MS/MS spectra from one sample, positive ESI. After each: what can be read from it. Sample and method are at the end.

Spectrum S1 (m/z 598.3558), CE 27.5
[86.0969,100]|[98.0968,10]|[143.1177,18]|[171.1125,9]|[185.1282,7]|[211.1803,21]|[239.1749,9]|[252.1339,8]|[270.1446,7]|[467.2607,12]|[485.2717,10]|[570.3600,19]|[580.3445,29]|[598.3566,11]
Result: Likely formula C27H47N7O8 ([M+H]+, ion C27H48N7O8+).
Peak formulas, by exact mass: 86.0969 = C5H12N+ | 98.0968 = C6H12N+ | 143.1177 = C7H15N2O+ | 171.1125 = C8H15N2O2+ | 185.1282 = C9H17N2O2+ | 211.1803 = C12H23N2O+ | 239.1749 = C13H23N2O2+ | 252.1339 = C12H18N3O3+ | 270.1446 = C12H20N3O4+ | 467.2607 = C21H35N6O6+ | 485.2717 = C21H37N6O7+ | 570.3600 = C26H48N7O7+ (CO lost) | 580.3445 = C27H46N7O7+ (H2O lost) | 598.3566 = precursor

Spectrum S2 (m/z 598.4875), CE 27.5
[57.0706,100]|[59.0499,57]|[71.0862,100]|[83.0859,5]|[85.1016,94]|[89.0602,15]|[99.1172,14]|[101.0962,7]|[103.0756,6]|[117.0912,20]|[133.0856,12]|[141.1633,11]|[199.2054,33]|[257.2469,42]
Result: Likely formula C31H64O9 ([M+NH4]+, ion C31H68NO9+).
Ranked candidates for C31H64O9 [M+NH4]+: CCCCCCCCCCOCC(C)OCC(C)OCC(C)OCC(C)OCC(C)OCCOCCOCCO (in silico) (0.13) | something else (0.87)
Peak formulas, by exact mass: 57.0706 = C4H9+ | 59.0499 = C3H7O+ | 71.0862 = C5H11+ | 83.0859 = C6H11+ | 85.1016 = C6H13+ | 99.1172 = C7H15+ | 101.0962 = C6H13O+ | 103.0756 = C5H11O2+ | 117.0912 = C6H13O2+ | 141.1633 = C10H21+ | 199.2054 = C13H27O+ | 257.2469 = C16H33O2+

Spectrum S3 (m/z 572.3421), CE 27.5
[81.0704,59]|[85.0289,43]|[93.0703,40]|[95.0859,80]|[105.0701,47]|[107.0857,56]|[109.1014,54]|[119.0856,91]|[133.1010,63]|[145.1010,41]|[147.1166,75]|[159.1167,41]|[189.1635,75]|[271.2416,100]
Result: Likely formula C29H46O10 ([M+NH4]+, ion C29H50NO10+). Likely class: Prenol lipids.
Peak formulas, by exact mass: 81.0704 = C6H9+ | 85.0289 = C4H5O2+ | 93.0703 = C7H9+ | 95.0859 = C7H11+ | 105.0701 = C8H9+ | 107.0857 = C8H11+ | 109.1014 = C8H13+ | 119.0856 = C9H11+ | 133.1010 = C10H13+ | 145.1010 = C11H13+ | 147.1166 = C11H15+ | 159.1167 = C12H15+ | 189.1635 = C14H21+ | 271.2416 = C20H31+

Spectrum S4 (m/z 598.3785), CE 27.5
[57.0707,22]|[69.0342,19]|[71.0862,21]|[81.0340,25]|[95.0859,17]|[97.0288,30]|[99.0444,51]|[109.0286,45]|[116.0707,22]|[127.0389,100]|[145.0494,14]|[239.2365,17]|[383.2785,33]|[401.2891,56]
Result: The ion is C28H56NO12+.
Peak formulas, by exact mass: 57.0707 = C4H9+ | 69.0342 = C4H5O+ | 71.0862 = C5H11+ | 81.0340 = C5H5O+ | 95.0859 = C7H11+ | 97.0288 = C5H5O2+ | 99.0444 = C5H7O2+ | 109.0286 = C6H5O2+ | 127.0389 = C6H7O3+ | 145.0494 = C6H9O4+ | 239.2365 = C16H31O+ | 401.2891 = C22H41O6+

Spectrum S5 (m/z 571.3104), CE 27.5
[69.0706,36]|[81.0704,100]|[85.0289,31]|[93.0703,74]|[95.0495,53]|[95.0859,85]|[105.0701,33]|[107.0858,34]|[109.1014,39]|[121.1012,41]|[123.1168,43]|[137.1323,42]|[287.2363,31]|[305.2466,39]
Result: Level 3: related to the [M+H]+ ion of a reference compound, C=C1CCC2C(C)(COC3OC(COC(=O)CC(=O)O)C(O)C(O)C3O)CCCC2(C)C1CCC1=CCOC1=O, with +H4 (+4.0313 Da). Formula C29H46O11, [M+H]+. Treat the relationship as a lead only.
Peak formulas, by exact mass: 69.0706 = C5H9+ | 81.0704 = C6H9+ | 85.0289 = C4H5O2+ | 93.0703 = C7H9+ | 95.0495 = C6H7O+ | 95.0859 = C7H11+ | 105.0701 = C8H9+ | 107.0858 = C8H11+ | 109.1014 = C8H13+ | 121.1012 = C9H13+ | 123.1168 = C9H15+ | 137.1323 = C10H17+

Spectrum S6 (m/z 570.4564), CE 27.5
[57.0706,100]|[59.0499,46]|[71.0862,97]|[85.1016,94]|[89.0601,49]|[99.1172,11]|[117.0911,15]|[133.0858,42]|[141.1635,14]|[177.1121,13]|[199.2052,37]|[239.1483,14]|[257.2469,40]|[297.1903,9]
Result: Likely formula C29H60O9 ([M+NH4]+, ion C29H64NO9+).
Ranked candidates for C29H60O9 [M+NH4]+: CCCCCCCCCCOCC(C)OCC(C)OCC(C)OCCOCCOCCOCCOCCO (in silico) (0.21) | something else (0.79)
Peak formulas, by exact mass: 57.0706 = C4H9+ | 59.0499 = C3H7O+ | 71.0862 = C5H11+ | 85.1016 = C6H13+ | 89.0601 = C4H9O2+ | 99.1172 = C7H15+ | 117.0911 = C6H13O2+ | 133.0858 = C6H13O3+ | 141.1635 = C10H21+ | 177.1121 = C8H17O4+ | 199.2052 = C13H27O+ | 239.1483 = C10H23O6+ | 257.2469 = C16H33O2+ | 297.1903 = C13H29O7+

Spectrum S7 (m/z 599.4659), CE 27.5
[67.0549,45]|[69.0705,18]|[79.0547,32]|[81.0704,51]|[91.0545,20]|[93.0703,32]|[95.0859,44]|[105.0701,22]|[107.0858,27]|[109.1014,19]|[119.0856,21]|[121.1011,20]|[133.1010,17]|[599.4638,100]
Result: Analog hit: DG 36:6 | [M+H]+ | delta -14.0157 | -CH2. Ion C38H63O5+, neutral C38H62O5. Suggests one CH2 fewer (demethylated form or lower homolog). The scaffold is a hypothesis.
Peak formulas, by exact mass: 67.0549 = C5H7+ | 69.0705 = C5H9+ | 79.0547 = C6H7+ | 81.0704 = C6H9+ | 91.0545 = C7H7+ | 93.0703 = C7H9+ | 95.0859 = C7H11+ | 105.0701 = C8H9+ | 107.0858 = C8H11+ | 109.1014 = C8H13+ | 119.0856 = C9H11+ | 121.1011 = C9H13+ | 133.1010 = C10H13+ | 599.4638 = precursor

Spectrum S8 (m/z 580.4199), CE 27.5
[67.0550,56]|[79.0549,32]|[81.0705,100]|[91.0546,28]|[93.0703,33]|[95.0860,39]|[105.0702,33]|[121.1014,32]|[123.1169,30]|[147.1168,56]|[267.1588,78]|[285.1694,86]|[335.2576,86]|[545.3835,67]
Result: Likely formula C33H54O7 ([M+NH4]+, ion C33H58NO7+).
Peak formulas, by exact mass: 67.0550 = C5H7+ | 79.0549 = C6H7+ | 81.0705 = C6H9+ | 91.0546 = C7H7+ | 93.0703 = C7H9+ | 95.0860 = C7H11+ | 105.0702 = C8H9+ | 121.1014 = C9H13+ | 123.1169 = C9H15+ | 147.1168 = C11H15+ | 267.1588 = C15H23O4+ | 285.1694 = C15H25O5+ | 335.2576 = C21H35O3+ | 545.3835 = C33H53O6+ (H2O + NH3 lost)

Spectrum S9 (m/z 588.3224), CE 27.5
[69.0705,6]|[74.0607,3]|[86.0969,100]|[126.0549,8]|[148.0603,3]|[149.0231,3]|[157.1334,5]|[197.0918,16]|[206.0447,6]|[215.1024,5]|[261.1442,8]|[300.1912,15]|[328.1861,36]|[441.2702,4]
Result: Likely formula C26H45N5O10 ([M+H]+, ion C26H46N5O10+). Likely class: Carboxylic acids and derivatives.
Ranked candidates for C26H45N5O10 [M+H]+: CCC(C)C(NC(=O)C(C)NC(=O)C(NC(C)=O)C(C)O)C(=O)NC(C(=O)NC(CCC(=O)O)C(=O)O)C(C)CC (in silico) (0.15) | something else (0.85)
Peak formulas, by exact mass: 69.0705 = C5H9+ | 86.0969 = C5H12N+ | 126.0549 = C6H8NO2+ | 157.1334 = C8H17N2O+ | 197.0918 = C9H13N2O3+ | 206.0447 = C10H8NO4+ | 215.1024 = C9H15N2O4+ | 261.1442 = C11H21N2O5+ | 300.1912 = C14H26N3O4+ | 328.1861 = C15H26N3O5+

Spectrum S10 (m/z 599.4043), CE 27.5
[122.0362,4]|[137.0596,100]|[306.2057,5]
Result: The ion is C35H55N2O6+.
Peak formulas, by exact mass: 137.0596 = C8H9O2+ | 306.2057 = C18H28NO3+

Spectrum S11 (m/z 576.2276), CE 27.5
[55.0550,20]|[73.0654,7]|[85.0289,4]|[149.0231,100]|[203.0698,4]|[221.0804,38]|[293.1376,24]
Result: Likely formula C25H34O14 ([M+NH4]+, ion C25H38NO14+).
Peak formulas, by exact mass: 55.0550 = C4H7+ | 73.0654 = C4H9O+ | 85.0289 = C4H5O2+ | 149.0231 = C8H5O3+ | 221.0804 = C12H13O4+ | 293.1376 = C16H21O5+

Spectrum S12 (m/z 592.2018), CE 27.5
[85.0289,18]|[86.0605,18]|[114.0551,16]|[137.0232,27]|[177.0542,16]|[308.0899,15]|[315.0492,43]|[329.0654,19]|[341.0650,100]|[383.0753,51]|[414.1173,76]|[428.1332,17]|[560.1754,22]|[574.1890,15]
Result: Level 4: C28H34NO13+.
Peak formulas, by exact mass: 85.0289 = C4H5O2+ | 86.0605 = C4H8NO+ | 114.0551 = C5H8NO2+ | 137.0232 = C7H5O3+ | 177.0542 = C10H9O3+ | 308.0899 = C15H16O7+• | 315.0492 = C16H11O7+ | 329.0654 = C17H13O7+ | 341.0650 = C18H13O7+ | 383.0753 = C20H15O8+ | 414.1173 = C21H20NO8+ | 428.1332 = C22H22NO8+ | 560.1754 = C27H30NO12+ (CH4O lost)

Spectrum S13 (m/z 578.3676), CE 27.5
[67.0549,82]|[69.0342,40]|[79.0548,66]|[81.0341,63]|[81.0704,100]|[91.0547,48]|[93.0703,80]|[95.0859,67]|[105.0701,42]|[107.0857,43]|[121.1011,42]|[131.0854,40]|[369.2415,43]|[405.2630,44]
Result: The ion is C32H52NO8+.
Peak formulas, by exact mass: 67.0549 = C5H7+ | 69.0342 = C4H5O+ | 79.0548 = C6H7+ | 81.0341 = C5H5O+ | 81.0704 = C6H9+ | 91.0547 = C7H7+ | 93.0703 = C7H9+ | 95.0859 = C7H11+ | 105.0701 = C8H9+ | 107.0857 = C8H11+ | 121.1011 = C9H13+ | 131.0854 = C10H11+ | 369.2415 = C24H33O3+ | 405.2630 = C24H37O5+

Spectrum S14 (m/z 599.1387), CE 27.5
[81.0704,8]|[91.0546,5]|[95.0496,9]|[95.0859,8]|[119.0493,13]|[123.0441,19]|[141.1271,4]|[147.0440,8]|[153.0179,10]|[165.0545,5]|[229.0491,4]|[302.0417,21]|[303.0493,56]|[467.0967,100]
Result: Tentative composition C29H27O14+.
Peak formulas, by exact mass: 81.0704 = C6H9+ | 91.0546 = C7H7+ | 95.0496 = C6H7O+ | 95.0859 = C7H11+ | 119.0493 = C8H7O+ | 123.0441 = C7H7O2+ | 141.1271 = C9H17O+ | 147.0440 = C9H7O2+ | 153.0179 = C7H5O4+ | 165.0545 = C9H9O3+ | 229.0491 = C13H9O4+ | 302.0417 = C15H10O7+• | 303.0493 = C15H11O7+ | 467.0967 = C24H19O10+

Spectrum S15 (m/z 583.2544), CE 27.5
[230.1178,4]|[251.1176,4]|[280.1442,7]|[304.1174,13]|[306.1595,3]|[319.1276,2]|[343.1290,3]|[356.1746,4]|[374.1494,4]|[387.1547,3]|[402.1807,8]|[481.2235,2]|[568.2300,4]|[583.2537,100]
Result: Likely formula C33H34N4O6 ([M+H]+, ion C33H35N4O6+).
Ranked candidates for C33H34N4O6 [M+H]+: C=CC1=C(C)C(=O)NC1=CC1=NC2=Cc3c(C)c(CCC(=O)O)c(C=C4NC(=O)C(C)=C4CCC(=O)O)n3CCC2=C1C (0.12) | C=CC1=C(C)C(C=c2[nH]c(=Cc3[nH]c(C=C4NC(=O)C(C)=C4CCC(=O)O)c(CCC(=O)O)c3C)c(C)c2C=C)=NC1=O (0.05) | something else (0.83)
Peak formulas, by exact mass: 230.1178 = C14H16NO2+ | 251.1176 = C16H15N2O+ | 280.1442 = C17H18N3O+ | 304.1174 = C16H18NO5+ | 306.1595 = C19H20N3O+ | 343.1290 = C18H19N2O5+ | 356.1746 = C20H24N2O4+• | 374.1494 = C22H20N3O3+ | 387.1547 = C20H23N2O6+ | 402.1807 = C24H24N3O3+ | 481.2235 = C29H29N4O3+ | 568.2300 = C32H32N4O6+• | 583.2537 = precursor

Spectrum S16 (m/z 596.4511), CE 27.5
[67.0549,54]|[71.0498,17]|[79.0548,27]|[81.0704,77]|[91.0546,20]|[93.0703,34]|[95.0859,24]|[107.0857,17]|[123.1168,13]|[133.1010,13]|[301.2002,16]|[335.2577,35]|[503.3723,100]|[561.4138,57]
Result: Likely formula C34H58O7 ([M+NH4]+, ion C34H62NO7+).
Peak formulas, by exact mass: 67.0549 = C5H7+ | 71.0498 = C4H7O+ | 79.0548 = C6H7+ | 81.0704 = C6H9+ | 91.0546 = C7H7+ | 93.0703 = C7H9+ | 95.0859 = C7H11+ | 107.0857 = C8H11+ | 123.1168 = C9H15+ | 133.1010 = C10H13+ | 301.2002 = C16H29O5+ | 335.2577 = C21H35O3+ | 503.3723 = C31H51O5+ (C3H11NO2 lost) | 561.4138 = C34H57O6+ (H2O + NH3 lost)

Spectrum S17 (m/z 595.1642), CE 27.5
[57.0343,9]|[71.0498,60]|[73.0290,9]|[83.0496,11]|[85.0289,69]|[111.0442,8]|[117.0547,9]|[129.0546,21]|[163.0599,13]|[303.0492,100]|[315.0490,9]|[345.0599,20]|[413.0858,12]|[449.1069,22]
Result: The ion is C27H31O15+.
Peak formulas, by exact mass: 57.0343 = C3H5O+ | 71.0498 = C4H7O+ | 73.0290 = C3H5O2+ | 83.0496 = C5H7O+ | 85.0289 = C4H5O2+ | 111.0442 = C6H7O2+ | 117.0547 = C5H9O3+ | 129.0546 = C6H9O3+ | 163.0599 = C6H11O5+ | 303.0492 = C15H11O7+ | 345.0599 = C17H13O8+ | 413.0858 = C21H17O9+ | 449.1069 = C21H21O11+

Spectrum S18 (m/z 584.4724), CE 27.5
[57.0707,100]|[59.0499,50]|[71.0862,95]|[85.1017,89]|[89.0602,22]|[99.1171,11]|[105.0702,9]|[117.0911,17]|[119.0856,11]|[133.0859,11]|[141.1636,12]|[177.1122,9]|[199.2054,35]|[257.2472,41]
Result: Likely formula C30H62O9 ([M+NH4]+, ion C30H66NO9+).
Ranked candidates for C30H62O9 [M+NH4]+: CCCCCCCCCCOCC(C)OCC(C)OCC(C)OCC(C)OCCOCCOCCOCCO (in silico) (0.22) | something else (0.78)
Peak formulas, by exact mass: 57.0707 = C4H9+ | 59.0499 = C3H7O+ | 71.0862 = C5H11+ | 85.1017 = C6H13+ | 89.0602 = C4H9O2+ | 99.1171 = C7H15+ | 105.0702 = C8H9+ | 117.0911 = C6H13O2+ | 119.0856 = C9H11+ | 133.0859 = C6H13O3+ | 141.1636 = C10H21+ | 177.1122 = C8H17O4+ | 199.2054 = C13H27O+ | 257.2472 = C16H33O2+

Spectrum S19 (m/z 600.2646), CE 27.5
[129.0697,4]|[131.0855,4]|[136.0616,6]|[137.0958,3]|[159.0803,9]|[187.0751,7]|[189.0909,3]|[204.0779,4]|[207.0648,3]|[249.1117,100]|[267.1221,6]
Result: Likely formula C28H38O13 ([M+NH4]+, ion C28H42NO13+).
Ranked candidates for C28H38O13 [M+NH4]+: Lyoniresinol 9'-glucoside, COc1cc(C2c3c(cc(OC)c(O)c3OC)CC(CO)C2COC2OC(CO)C(O)C(O)C2O)cc(OC)c1O (0.26) | Lyoniresinol 9-glucoside, COc1cc(C2c3c(cc(OC)c(O)c3OC)CC(COC3OC(CO)C(O)C(O)C3O)C2CO)cc(OC)c1O (0.07) | something else (0.67)
Peak formulas, by exact mass: 131.0855 = C10H11+ | 159.0803 = C11H11O+ | 187.0751 = C12H11O2+ | 249.1117 = C14H17O4+ | 267.1221 = C14H19O5+

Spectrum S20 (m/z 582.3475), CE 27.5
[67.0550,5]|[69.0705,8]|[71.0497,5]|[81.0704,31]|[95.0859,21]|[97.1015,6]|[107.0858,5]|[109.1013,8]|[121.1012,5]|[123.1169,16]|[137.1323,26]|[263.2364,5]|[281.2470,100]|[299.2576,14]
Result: Likely formula C27H48O12 ([M+NH4]+, ion C27H52NO12+).
Peak formulas, by exact mass: 67.0550 = C5H7+ | 69.0705 = C5H9+ | 71.0497 = C4H7O+ | 81.0704 = C6H9+ | 95.0859 = C7H11+ | 97.1015 = C7H13+ | 107.0858 = C8H11+ | 109.1013 = C8H13+ | 121.1012 = C9H13+ | 123.1169 = C9H15+ | 137.1323 = C10H17+ | 263.2364 = C18H31O+ | 281.2470 = C18H33O2+ | 299.2576 = C18H35O3+

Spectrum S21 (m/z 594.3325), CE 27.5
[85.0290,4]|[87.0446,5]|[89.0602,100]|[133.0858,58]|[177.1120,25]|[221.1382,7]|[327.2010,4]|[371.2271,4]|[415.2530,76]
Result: Likely formula C24H48O15 ([M+NH4]+, ion C24H52NO15+).
Ranked candidates for C24H48O15 [M+NH4]+: OCCOCCOCCOCCOCCOCCOCCOCCOCCOC1OC(CO)C(O)C(O)C1O (in silico) (0.21) | something else (0.79)
Peak formulas, by exact mass: 85.0290 = C4H5O2+ | 87.0446 = C4H7O2+ | 89.0602 = C4H9O2+ | 133.0858 = C6H13O3+ | 177.1120 = C8H17O4+ | 221.1382 = C10H21O5+ | 327.2010 = C14H31O8+ | 415.2530 = C18H39O10+

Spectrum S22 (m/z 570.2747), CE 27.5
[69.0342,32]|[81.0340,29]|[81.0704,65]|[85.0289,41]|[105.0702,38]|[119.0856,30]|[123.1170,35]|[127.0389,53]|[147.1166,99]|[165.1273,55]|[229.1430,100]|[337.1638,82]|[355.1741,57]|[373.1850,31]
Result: Likely formula C24H40O14 ([M+NH4]+, ion C24H44NO14+).
Peak formulas, by exact mass: 69.0342 = C4H5O+ | 81.0340 = C5H5O+ | 81.0704 = C6H9+ | 85.0289 = C4H5O2+ | 105.0702 = C8H9+ | 119.0856 = C9H11+ | 123.1170 = C9H15+ | 127.0389 = C6H7O3+ | 147.1166 = C11H15+ | 165.1273 = C11H17O+ | 229.1430 = C12H21O4+ | 373.1850 = C18H29O8+

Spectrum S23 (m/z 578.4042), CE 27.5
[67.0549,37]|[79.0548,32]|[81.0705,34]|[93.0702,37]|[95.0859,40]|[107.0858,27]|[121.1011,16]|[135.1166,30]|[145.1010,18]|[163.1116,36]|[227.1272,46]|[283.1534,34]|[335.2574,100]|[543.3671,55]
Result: Likely formula C33H52O7 ([M+NH4]+, ion C33H56NO7+).
Peak formulas, by exact mass: 67.0549 = C5H7+ | 79.0548 = C6H7+ | 81.0705 = C6H9+ | 93.0702 = C7H9+ | 95.0859 = C7H11+ | 107.0858 = C8H11+ | 121.1011 = C9H13+ | 135.1166 = C10H15+ | 145.1010 = C11H13+ | 163.1116 = C11H15O+ | 227.1272 = C12H19O4+ | 283.1534 = C15H23O5+ | 335.2574 = C21H35O3+ | 543.3671 = C33H51O6+ (H2O + NH3 lost)

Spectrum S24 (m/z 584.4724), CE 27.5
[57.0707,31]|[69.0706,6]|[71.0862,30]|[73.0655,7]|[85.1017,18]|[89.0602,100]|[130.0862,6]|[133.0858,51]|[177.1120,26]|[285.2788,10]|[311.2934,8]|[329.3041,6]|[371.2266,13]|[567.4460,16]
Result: Likely formula C30H62O9 ([M+NH4]+, ion C30H66NO9+).
Ranked candidates for C30H62O9 [M+NH4]+: CCCCCCCCCCCCCCOCCOCCOCCOCCOCCOCCOCCOCCO (0.50) | something else (0.50)
Peak formulas, by exact mass: 57.0707 = C4H9+ | 69.0706 = C5H9+ | 71.0862 = C5H11+ | 73.0655 = C4H9O+ | 85.1017 = C6H13+ | 89.0602 = C4H9O2+ | 133.0858 = C6H13O3+ | 177.1120 = C8H17O4+ | 285.2788 = C18H37O2+ | 371.2266 = C16H35O9+ | 567.4460 = C30H63O9+ (NH3 lost)

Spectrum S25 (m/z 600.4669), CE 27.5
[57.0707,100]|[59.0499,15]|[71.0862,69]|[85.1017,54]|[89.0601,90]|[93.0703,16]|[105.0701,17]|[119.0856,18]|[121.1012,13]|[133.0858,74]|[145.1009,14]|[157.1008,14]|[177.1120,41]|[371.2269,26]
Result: Likely formula C30H62O10 ([M+NH4]+, ion C30H66NO10+).
Ranked candidates for C30H62O10 [M+NH4]+: Polidocanol, CCCCCCCCCCCCOCCOCCOCCOCCOCCOCCOCCOCCOCCO (0.25) | CCCCCCCCCCCOCC(C)OCCOCCOCCOCCOCCOCCOCCOCCO (in silico) (0.13) | something else (0.62)
Peak formulas, by exact mass: 57.0707 = C4H9+ | 59.0499 = C3H7O+ | 71.0862 = C5H11+ | 85.1017 = C6H13+ | 89.0601 = C4H9O2+ | 93.0703 = C7H9+ | 105.0701 = C8H9+ | 119.0856 = C9H11+ | 121.1012 = C9H13+ | 133.0858 = C6H13O3+ | 145.1009 = C11H13+ | 157.1008 = C12H13+ | 177.1120 = C8H17O4+ | 371.2269 = C16H35O9+

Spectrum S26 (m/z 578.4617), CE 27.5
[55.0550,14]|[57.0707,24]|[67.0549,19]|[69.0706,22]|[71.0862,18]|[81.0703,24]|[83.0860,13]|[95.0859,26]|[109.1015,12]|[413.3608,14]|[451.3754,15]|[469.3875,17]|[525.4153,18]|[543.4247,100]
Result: Likely formula C31H60O8 ([M+NH4]+, ion C31H64NO8+).
Peak formulas, by exact mass: 55.0550 = C4H7+ | 57.0707 = C4H9+ | 67.0549 = C5H7+ | 69.0706 = C5H9+ | 71.0862 = C5H11+ | 81.0703 = C6H9+ | 83.0860 = C6H11+ | 95.0859 = C7H11+ | 109.1015 = C8H13+ | 469.3875 = C28H53O5+ | 525.4153 = C31H57O6+ (2 H2O + NH3 lost) | 543.4247 = C31H59O7+ (H2O + NH3 lost)

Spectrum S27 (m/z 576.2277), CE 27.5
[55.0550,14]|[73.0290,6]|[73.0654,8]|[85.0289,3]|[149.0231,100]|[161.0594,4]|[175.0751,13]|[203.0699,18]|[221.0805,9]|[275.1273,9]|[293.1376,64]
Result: Likely formula C25H34O14 ([M+NH4]+, ion C25H38NO14+).
Peak formulas, by exact mass: 55.0550 = C4H7+ | 73.0290 = C3H5O2+ | 73.0654 = C4H9O+ | 149.0231 = C8H5O3+ | 175.0751 = C11H11O2+ | 203.0699 = C12H11O3+ | 221.0805 = C12H13O4+ | 275.1273 = C16H19O4+ | 293.1376 = C16H21O5+

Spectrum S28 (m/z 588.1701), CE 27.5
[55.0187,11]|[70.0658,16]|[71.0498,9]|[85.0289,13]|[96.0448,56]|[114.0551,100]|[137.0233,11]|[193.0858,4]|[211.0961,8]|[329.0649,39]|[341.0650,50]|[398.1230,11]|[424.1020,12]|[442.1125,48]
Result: Tentative composition C28H30NO13+.
Peak formulas, by exact mass: 55.0187 = C3H3O+ | 70.0658 = C4H8N+ | 71.0498 = C4H7O+ | 85.0289 = C4H5O2+ | 96.0448 = C5H6NO+ | 114.0551 = C5H8NO2+ | 137.0233 = C7H5O3+ | 211.0961 = C11H15O4+ | 329.0649 = C17H13O7+ | 341.0650 = C18H13O7+ | 398.1230 = C21H20NO7+ | 424.1020 = C22H18NO8+ | 442.1125 = C22H20NO9+

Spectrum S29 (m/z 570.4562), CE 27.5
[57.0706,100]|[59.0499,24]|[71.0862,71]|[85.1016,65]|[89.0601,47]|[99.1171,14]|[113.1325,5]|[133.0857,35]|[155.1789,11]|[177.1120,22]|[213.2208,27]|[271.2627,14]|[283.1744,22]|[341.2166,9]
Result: Likely formula C29H60O9 ([M+NH4]+, ion C29H64NO9+).
Ranked candidates for C29H60O9 [M+NH4]+: CCCCCCCCCCOCC(C)OCC(C)OCC(C)OCCOCCOCCOCCOCCO (in silico) (0.21) | something else (0.79)
Peak formulas, by exact mass: 57.0706 = C4H9+ | 59.0499 = C3H7O+ | 71.0862 = C5H11+ | 85.1016 = C6H13+ | 89.0601 = C4H9O2+ | 99.1171 = C7H15+ | 113.1325 = C8H17+ | 133.0857 = C6H13O3+ | 155.1789 = C11H23+ | 177.1120 = C8H17O4+ | 213.2208 = C14H29O+ | 271.2627 = C17H35O2+ | 283.1744 = C12H27O7+ | 341.2166 = C15H33O8+

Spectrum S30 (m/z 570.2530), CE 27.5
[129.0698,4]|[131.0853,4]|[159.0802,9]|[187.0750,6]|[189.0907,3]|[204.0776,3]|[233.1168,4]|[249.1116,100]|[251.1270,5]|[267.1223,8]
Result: Likely formula C27H36O12 ([M+NH4]+, ion C27H40NO12+). Likely class: Lignan glycosides.
Ranked candidates for C27H36O12 [M+NH4]+: Lyoniside, COc1cc(C2c3c(cc(OC)c(O)c3OC)CC(CO)C2COC2OCC(O)C(O)C2O)cc(OC)c1O (0.23) | COc1cc(C2c3c(cc(OC)c(O)c3OC)CC(COC3OCC(O)C(O)C3O)C2CO)cc(OC)c1O (in silico) (0.06) | something else (0.71)
Peak formulas, by exact mass: 131.0853 = C10H11+ | 159.0802 = C11H11O+ | 187.0750 = C12H11O2+ | 249.1116 = C14H17O4+ | 267.1223 = C14H19O5+

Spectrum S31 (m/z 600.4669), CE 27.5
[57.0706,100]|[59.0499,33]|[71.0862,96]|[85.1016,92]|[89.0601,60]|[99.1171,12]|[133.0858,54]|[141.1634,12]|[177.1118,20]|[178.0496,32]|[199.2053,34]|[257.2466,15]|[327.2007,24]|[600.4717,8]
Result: The ion is C30H66NO10+.
Peak formulas, by exact mass: 57.0706 = C4H9+ | 59.0499 = C3H7O+ | 71.0862 = C5H11+ | 85.1016 = C6H13+ | 89.0601 = C4H9O2+ | 99.1171 = C7H15+ | 133.0858 = C6H13O3+ | 141.1634 = C10H21+ | 177.1118 = C8H17O4+ | 178.0496 = C9H8NO3+ | 199.2053 = C13H27O+ | 327.2007 = C14H31O8+ | 600.4717 = precursor

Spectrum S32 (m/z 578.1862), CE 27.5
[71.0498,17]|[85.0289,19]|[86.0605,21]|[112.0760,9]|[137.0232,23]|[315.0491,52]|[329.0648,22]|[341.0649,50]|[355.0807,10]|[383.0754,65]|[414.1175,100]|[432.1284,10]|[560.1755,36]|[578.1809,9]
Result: Tentative composition C27H32NO13+.
Peak formulas, by exact mass: 71.0498 = C4H7O+ | 85.0289 = C4H5O2+ | 86.0605 = C4H8NO+ | 112.0760 = C6H10NO+ | 137.0232 = C7H5O3+ | 315.0491 = C16H11O7+ | 329.0648 = C17H13O7+ | 341.0649 = C18H13O7+ | 355.0807 = C19H15O7+ | 383.0754 = C20H15O8+ | 414.1175 = C21H20NO8+ | 432.1284 = C21H22NO9+ | 560.1755 = C27H30NO12+ (H2O lost) | 578.1809 = precursor

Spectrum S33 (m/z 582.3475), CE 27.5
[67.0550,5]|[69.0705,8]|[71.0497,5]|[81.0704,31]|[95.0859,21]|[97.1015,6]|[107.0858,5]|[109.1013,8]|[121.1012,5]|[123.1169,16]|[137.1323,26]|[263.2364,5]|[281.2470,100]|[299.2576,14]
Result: Likely formula C27H48O12 ([M+NH4]+, ion C27H52NO12+).
Peak formulas, by exact mass: 67.0550 = C5H7+ | 69.0705 = C5H9+ | 71.0497 = C4H7O+ | 81.0704 = C6H9+ | 95.0859 = C7H11+ | 97.1015 = C7H13+ | 107.0858 = C8H11+ | 109.1013 = C8H13+ | 121.1012 = C9H13+ | 123.1169 = C9H15+ | 137.1323 = C10H17+ | 263.2364 = C18H31O+ | 281.2470 = C18H33O2+ | 299.2576 = C18H35O3+

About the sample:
Source given for the study: Pithecellobium dulce
MS platform: Q Exactive
Data set: Reference metabolome of Pithecellobium dulce, several tissues, redundant spectra removed
